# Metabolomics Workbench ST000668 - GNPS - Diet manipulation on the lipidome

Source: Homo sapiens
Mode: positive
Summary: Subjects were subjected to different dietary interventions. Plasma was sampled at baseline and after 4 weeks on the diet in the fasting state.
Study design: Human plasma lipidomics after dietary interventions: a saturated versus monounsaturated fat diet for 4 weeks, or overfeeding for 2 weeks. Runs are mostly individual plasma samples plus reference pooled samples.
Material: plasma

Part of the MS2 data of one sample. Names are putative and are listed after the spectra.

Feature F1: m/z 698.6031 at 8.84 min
peak_list = {135.1159: 15, 147.1154: 20, 161.1316: 22, 175.1465: 12, 233.2240: 10, 243.2094: 15, 259.2404: 12, 293.2094: 10, 294.2122: 14, 295.2228: 21, 312.2240: 14, 367.3352: 13, 369.3504: (999, "C27H45+"), 370.3537: 121, 371.3566: 81, 563.4756: 10, 645.5569: 26, 645.6326: 19, 663.5665: (73, "C45H75O3+"), 681.5711: 36, 698.6019: (229, "C45H80NO4+ precursor")}
Feature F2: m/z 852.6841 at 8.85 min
peak_list = {184.0721: (221, "C5H15NO4P+"), 369.3495: (88, "C27H45+"), 370.3508: 9, 371.3526: 7, 596.4722: 5, 663.5681: 11, 687.5735: 5, 698.6013: 26, 702.5468: 5, 705.4922: 15, 722.5063: 6, 722.6061: 13, 758.5648: 308, 784.5779: 267, 784.6740: 6, 793.6185: 7, 852.6830: (999, "C50H95NO7P+ precursor")}
Feature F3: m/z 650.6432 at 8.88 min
peak_list = {252.2666: 34, 264.2678: (377, "C18H34N+"), 278.2826: 37, 282.2773: (49, "C18H36NO+"), 478.3850: 32, 602.6202: 18, 614.6178: 76, 632.6298: (999, "C42H82NO2+"), 650.6406: (226, "C42H84NO3+ precursor")}
Feature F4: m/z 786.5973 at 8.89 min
peak_list = {184.0720: (249, "C5H15NO4P+"), 264.2655: 13, 311.2218: 5, 333.1999: 26, 369.3481: 52, 370.3497: 20, 371.3569: 7, 383.3140: 5, 579.5213: 6, 614.6219: 14, 632.6280: 114, 650.6361: 31, 656.5776: 11, 701.5412: 317, 707.4949: 8, 720.5195: 7, 724.6160: 208, 724.7181: 8, 737.6135: 351, 737.7440: 96, 784.1079: 6, 786.5955: (999, "C44H85NO8P+ precursor")}
Feature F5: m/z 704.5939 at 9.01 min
peak_list = {135.1163: 17, 147.1160: 22, 149.1318: 10, 161.1321: 30, 175.1472: 14, 189.1634: 10, 203.1772: 11, 215.1800: 11, 233.2258: 12, 243.2099: 20, 257.2253: 12, 259.2406: 13, 287.2718: 14, 301.2153: (59, "C20H29O2+"), 367.3326: 25, 369.3507: (999, "C27H45+"), 441.2884: 12, 647.4550: 457, 669.5560: (279, "C47H73O2+"), 704.5877: (123, "C47H78NO3+ precursor")}
Feature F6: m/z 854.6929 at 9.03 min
peak_list = {184.0728: (584, "C5H15NO4P+"), 261.2184: 33, 369.3515: (56, "C27H45+"), 545.4584: 40, 549.4840: (67, "C35H65O4+"), 571.4683: 64, 573.4828: 39, 597.4842: 39, 598.4879: 102, 599.5007: 87, 600.5126: 34, 623.5034: 36, 647.4511: 45, 669.5598: 45, 704.5794: 30, 709.5472: (600, "C42H78O6P+"), 721.6229: (110, "C45H86O4P+"), 745.6191: 357, 784.5806: 968, 827.7044: 999}
Feature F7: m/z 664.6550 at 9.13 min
peak_list = {147.1162: 13, 161.1299: 10, 252.2682: 25, 264.2675: (276, "C18H34N+"), 278.2830: (109, "C19H36N+"), 282.2783: (46, "C18H36NO+"), 292.2971: 13, 296.2948: 14, 367.3327: 40, 369.3492: 348, 370.3535: 13, 492.4038: 22, 628.6371: (72, "C43H82NO+"), 646.6451: (999, "C43H84NO2+"), 647.5723: 62, 664.6544: (234, "C43H86NO3+ precursor")}
Feature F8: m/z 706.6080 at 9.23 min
peak_list = {135.1162: 22, 147.1163: 33, 149.1317: 14, 161.1320: 39, 175.1475: 23, 189.1626: 15, 203.1783: 14, 215.1787: 16, 219.2095: 12, 229.1939: 11, 233.2252: 19, 243.2095: 32, 247.2398: 13, 257.2249: 17, 259.2406: 19, 273.2565: 13, 285.2187: 12, 287.2720: 21, 303.2306: (108, "C20H31O2+"), 367.3345: (98, "C27H43+"), 368.1749: 17, 369.3489: (999, "C27H45+"), 640.6232: 105, 671.5708: (417, "C47H75O2+"), 687.5629: 180, 688.5975: 25, 706.6079: (206, "C47H80NO3+ precursor")}
Feature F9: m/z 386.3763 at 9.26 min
peak_list = {119.0859: 25, 121.1005: 21, 123.1182: 13, 131.0841: 13, 133.1012: (55, "C10H13+"), 135.1163: (72, "C10H15+"), 145.0992: 26, 147.1159: (145, "C11H15+"), 149.1314: (49, "C11H17+"), 159.1161: 33, 161.1314: (147, "C12H17+"), 163.1482: 16, 173.1314: 21, 175.1473: (54, "C13H19+"), 187.1469: 26, 189.1624: 32, 201.1619: 26, 203.1779: 21, 205.1951: 13, 215.1767: 47, 217.1924: 15, 219.2093: 12, 229.1949: 22, 233.2251: 15, 243.2084: 37, 247.2417: 14, 257.2248: 21, 259.2394: 29, 273.2534: 21, 287.2695: 24, 299.2705: 10, 313.2852: 15, 369.3487: (999, "C27H45+"), 386.3779: (14, "C27H48N+ precursor")}
Feature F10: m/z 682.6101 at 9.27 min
peak_list = {135.1166: 15, 147.1161: 21, 161.1318: 27, 175.1473: 14, 189.1624: 11, 233.2251: 13, 243.2092: 22, 247.2403: 10, 257.2242: 13, 259.2404: 14, 279.2308: 40, 287.2715: 14, 367.3340: (413, "C27H43+"), 368.1731: 12, 369.3488: (999, "C27H45+"), 370.3527: 35, 371.3566: 21, 640.6236: 46, 647.5715: (286, "C45H75O2+"), 664.5983: 20, 673.5763: 49, 682.6163: (185, "C45H80NO3+ precursor")}
Feature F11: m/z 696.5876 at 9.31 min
peak_list = {135.1170: 13, 147.1165: 17, 161.1318: 19, 175.1475: 11, 243.2095: 16, 275.1988: 12, 293.2105: (55, "C18H29O3+"), 311.2211: (105, "C18H31O4+"), 369.3505: (999, "C27H45+"), 383.3280: 21, 679.5607: 38, 680.6162: 587, 696.5880: (504, "C45H78NO4+ precursor")}
Feature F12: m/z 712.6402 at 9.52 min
peak_list = {147.1156: 11, 161.1314: 23, 179.1413: 11, 203.1816: 12, 215.1783: 12, 229.1940: 11, 233.2188: 10, 243.2106: 17, 257.2242: 13, 259.2367: 13, 261.2536: 12, 277.2141: (47, "C18H29O2+"), 287.2714: 13, 295.2252: (116, "C18H31O3+"), 317.2064: 55, 367.3322: 69, 369.3492: (893, "C27H45+"), 370.3531: 21, 411.3463: 18, 439.3741: 293, 467.4033: 170, 495.4372: (88, "C31H59O4+"), 523.4662: 107, 551.5002: (104, "C35H67O4+"), 579.5310: 12, 663.5635: 102, 673.5873: 140, 685.5467: 999, 685.6342: 16, 708.5529: 11, 708.6215: 758, 708.7307: 11, 712.6389: (604, "C43H86NO6+ precursor")}

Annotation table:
F1 (698.6031): Ion C45H80NO4+, likely [M+NH4]+ of C45H76O4; structure open. Likely class: Steroids and steroid derivatives.
F2 (852.6841): ether phosphatidylcholine; PC O-42:4; C50H94NO7P; [M+H]+.
F3 (650.6432): Level 3: Cer 18:1;O2/24:0 | C42H83NO3 | [M+H]+.
F4 (786.5973): Fragments are those of a phosphatidylcholine. Mass fits PC 36:2, C44H84NO8P, as [M+H]+. Sum composition; the individual chains are not resolved.
F5 (704.5939): Lipid CE 20:5;O (C47H74O3, [M+NH4]+); chains and positions are not fixed.
F6 (854.6929): Level 3: PC O-42:3 | C50H96NO7P | [M+H]+.
F7 (664.6550): Lipid Cer 43:1;O2 (C43H85NO3, [M+H]+); chains and positions are not fixed.
F8 (706.6080): Lipid CE 20:4;O (C47H76O3, [M+NH4]+); chains and positions are not fixed.
F9 (386.3763): Composition C27H48N+; not identified further. Likely class: Steroids and steroid derivatives. (p = 1.00)
F10 (682.6101): Composition C45H80NO3+; not identified further. Likely class: Steroids and steroid derivatives.
F11 (696.5876): Ion C45H78NO4+, likely [M+NH4]+ of C45H74O4; structure open. (p = 0.94)
F12 (712.6402): [M+NH4]+ of TG 40:0, C43H82O6 (rule-based lipid annotation).
